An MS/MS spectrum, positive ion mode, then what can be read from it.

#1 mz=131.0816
56.0503,24% = C3H6N+ (C2H5NO2 lost); 57.0343,18% = C3H5O+ (C2H6N2O lost); 58.0659,16% = C3H8N+ (C2H3NO2 lost); 61.0291,20% = C2H5O2+ (C3H6N2 lost);
69.0705,29%; 70.0657,18% = C4H8N+ (CH3NO2 lost); 72.0451,17% = C3H6NO+ (C2H5NO lost); 72.0814,16% = C4H10N+ (CHNO2 lost);
74.0607,16% = C3H8NO+ (C2H3NO lost); 83.0608,46% = C4H7N2+ (CH4O2 lost); 85.0765,100% = C4H9N2+ (CH2O2 lost); 86.0605,46% = C4H8NO+ (CH3NO lost);
87.0921,18% = C4H11N2+ (CO2 lost); 88.0397,20% = C3H6NO2+ (C2H5N lost); 90.0554,37% = C3H8NO2+ (C2H3N lost); 113.0710,23% = C5H9N2O+ (H2O lost);
114.0552,25% = C5H8NO2+ (NH3 lost); 131.0814,83% = C5H11N2O2+ (precursor)
Result: Tentative composition C5H11N2O2+. It comes off at 62 s.

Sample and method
MS platform: Q Exactive
Preparation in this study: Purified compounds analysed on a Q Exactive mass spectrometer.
Method: Q Exactive
Run type: standard
Title: Theonella swinhoei standards
Repository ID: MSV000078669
